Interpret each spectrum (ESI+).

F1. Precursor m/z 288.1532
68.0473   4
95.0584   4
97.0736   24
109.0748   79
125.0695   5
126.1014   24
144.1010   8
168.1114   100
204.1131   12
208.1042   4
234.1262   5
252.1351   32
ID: C12H22N3O5+; most likely C12H21N3O5 as [M+H]+. No structure assigned. (p = 0.98). RT = 4.5 min.
Possible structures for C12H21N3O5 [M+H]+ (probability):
CN(CCc1c[nH]cn1)C(C=O)C(O)C(O)C(O)CO (in silico): 0.15
other: 0.85
Peak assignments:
252.1351 C12H18N3O3+
204.1131 C11H14N3O+
168.1114 C8H14N3O+
144.1010 C7H14NO2+
126.1014 C6H12N3+
125.0695 C6H9N2O+
109.0748 C6H9N2+
97.0736 C5H9N2+
95.0584 C5H7N2+
68.0473 C4H6N+

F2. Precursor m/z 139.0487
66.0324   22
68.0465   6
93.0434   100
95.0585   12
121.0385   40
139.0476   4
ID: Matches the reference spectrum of Urocanic acid. Formula C6H6N2O2, ion [M+H]+, structure C(=O)(O)C=Cc1c[nH]cn1. Class: Organoheterocyclic compounds / Azoles. RT = 4.6 min.
Peak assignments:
139.0476 precursor
121.0385 C6H5N2O+
95.0585 C5H7N2+
93.0434 C5H5N2+
66.0324 C4H4N+

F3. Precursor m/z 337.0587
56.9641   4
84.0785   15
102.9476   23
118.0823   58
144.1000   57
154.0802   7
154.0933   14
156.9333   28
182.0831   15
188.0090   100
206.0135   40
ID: Unknown. RT = 4.5 min

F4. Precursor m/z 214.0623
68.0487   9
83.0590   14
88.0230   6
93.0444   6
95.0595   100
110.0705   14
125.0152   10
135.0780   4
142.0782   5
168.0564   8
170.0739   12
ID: C8H12N3O2S+; most likely C8H11N3O2S as [M+H]+. No structure assigned. Class: Carboxylic acids and derivatives. (p = 0.94). RT = 4.6 min.
Possible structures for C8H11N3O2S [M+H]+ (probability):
O=C(O)C1CSC(Cc2cnc[nH]2)N1 (in silico): 0.18
O=C(O)C1(Cc2cnc[nH]2)NCCS1: 0.04
other: 0.78
Peak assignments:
170.0739 C7H12N3S+
168.0564 C7H10N3S+
125.0152 C5H5N2S+
110.0705 C5H8N3+
95.0595 C5H7N2+
93.0444 C5H5N2+
83.0590 C4H7N2+
68.0487 C4H6N+

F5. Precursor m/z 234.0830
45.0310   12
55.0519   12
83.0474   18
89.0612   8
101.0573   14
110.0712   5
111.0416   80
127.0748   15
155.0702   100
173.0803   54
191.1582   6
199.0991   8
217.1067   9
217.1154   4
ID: C9H13N3NaO3+; most likely C9H13N3O3 as [M+Na]+. No structure assigned. Class: Carboxylic acids and derivatives. This ion alone may not settle the call. (p = 0.92). RT = 4.6 min.
Peak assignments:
155.0702 C8H11O3+
127.0748 C7H11O2+
110.0712 C5H8N3+

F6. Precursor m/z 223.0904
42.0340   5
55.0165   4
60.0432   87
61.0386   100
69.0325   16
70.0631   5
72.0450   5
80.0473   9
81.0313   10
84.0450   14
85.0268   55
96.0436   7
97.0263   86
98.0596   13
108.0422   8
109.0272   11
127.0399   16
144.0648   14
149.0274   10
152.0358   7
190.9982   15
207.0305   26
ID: C7H15N2O6+; most likely C7H14N2O6 as [M+H]+. No structure assigned. (p = 0.97). RT = 4.6 min.
Possible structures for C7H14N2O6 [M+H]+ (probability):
NC(=O)NC1OC(CO)C(O)C(O)C1O: 0.44
other: 0.56
Peak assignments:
144.0648 C6H10NO3+
127.0399 C6H7O3+
109.0272 C6H5O2+
108.0422 C6H6NO+
98.0596 C5H8NO+
97.0263 C5H5O2+
96.0436 C5H6NO+
85.0268 C4H5O2+
84.0450 C4H6NO+
81.0313 C5H5O+
80.0473 C5H6N+
72.0450 C3H6NO+
70.0631 C4H8N+
69.0325 C4H5O+
60.0432 C2H6NO+
55.0165 C3H3O+
42.0340 C2H4N+

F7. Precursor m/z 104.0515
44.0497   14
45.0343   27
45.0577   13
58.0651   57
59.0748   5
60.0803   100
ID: C4H10NS+; most likely C4H9NS as [M+H]+. No structure assigned. (p = 0.96). RT = 4.5 min.
Possible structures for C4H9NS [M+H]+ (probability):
Thiomorpholine, C1CSCCN1: 0.32
2-methyl-1,3-thiazolidine, CC1NCCS1: 0.05
other: 0.63
Peak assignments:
60.0803 C3H10N+
58.0651 C3H8N+
44.0497 C2H6N+

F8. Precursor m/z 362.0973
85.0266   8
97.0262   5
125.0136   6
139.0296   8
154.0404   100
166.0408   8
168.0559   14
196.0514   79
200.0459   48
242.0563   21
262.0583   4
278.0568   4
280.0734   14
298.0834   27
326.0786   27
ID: C15H21ClNO7+; most likely C15H20ClNO7 as [M+H]+. No structure assigned. Class: Carboxylic acids and derivatives. (p = 0.96). RT = 4.6 min.
Possible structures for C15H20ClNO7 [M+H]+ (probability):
O=C(O)C(Cc1ccc(Cl)cc1)NCC1(O)OC(CO)C(O)C1O (in silico): 0.06
O=C(O)C(Cc1ccc(Cl)cc1)NCC1(O)OCC(O)C(O)C1O (in silico): 0.04
other: 0.90
Peak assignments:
326.0786 C15H17ClNO5+
298.0834 C14H17ClNO4+
280.0734 C14H15ClNO3+
278.0568 C14H13ClNO3+
242.0563 C11H13ClNO3+
200.0459 C9H11ClNO2+
196.0514 C10H11ClNO+
168.0559 C9H11ClN+
166.0408 C9H9ClN+
154.0404 C8H9ClN+
139.0296 C8H8Cl+
125.0136 C7H6Cl+
97.0262 C5H5O2+
85.0266 C4H5O2+

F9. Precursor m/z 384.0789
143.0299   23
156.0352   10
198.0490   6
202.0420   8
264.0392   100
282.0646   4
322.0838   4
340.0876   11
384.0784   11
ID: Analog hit: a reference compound | O=CC(NC(Cc1ccccc1)C(=O)O)C(O)C(O)C(O)CO | [M+Na]+ | delta +33.9610 | +Cl -H. That gives C15H20ClNO7 ([M+Na]+). Likely change: a chlorinated form. The link is tentative. RT = 4.6 min.
Peak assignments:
384.0784 precursor
340.0876 C14H20ClNNaO5+
202.0420 C12H9ClN+
143.0299 C4H8NaO4+

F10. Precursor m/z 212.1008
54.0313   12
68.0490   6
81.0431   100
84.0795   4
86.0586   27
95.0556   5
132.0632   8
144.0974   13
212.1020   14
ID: C9H14N3O3+; most likely C9H13N3O3 as [M+H]+. No structure assigned. (p = 0.98). RT = 4.6 min.
Possible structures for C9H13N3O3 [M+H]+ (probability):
O=C(O)C1CC(O)CN1Cc1cnc[nH]1 (in silico): 0.18
other: 0.82
Peak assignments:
212.1020 precursor
132.0632 C5H10NO3+
86.0586 C4H8NO+
84.0795 C5H10N+
81.0431 C4H5N2+
68.0490 C4H6N+

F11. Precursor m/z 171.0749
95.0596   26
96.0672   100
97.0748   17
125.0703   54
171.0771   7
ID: The ion is C7H11N2O3+. Class: Azoles. (p = 1.00). RT = 4.7 min.
Peak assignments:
171.0771 precursor
125.0703 C6H9N2O+
97.0748 C5H9N2+
95.0596 C5H7N2+

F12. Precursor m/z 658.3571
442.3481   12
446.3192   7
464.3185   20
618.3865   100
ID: No annotation. RT = 4.6 min

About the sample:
Study design: Metabolites in vinegar were profiled by UPLC-QTOF-MS.
Preparation in this study: UPLC-QTOF-MS of vinegar, positive mode.
Run type: pooled QC
Method: positive mode UPLC-QTOF
Data set: Analysis of metabolites in vinegar using UPLC-Qtof-MS
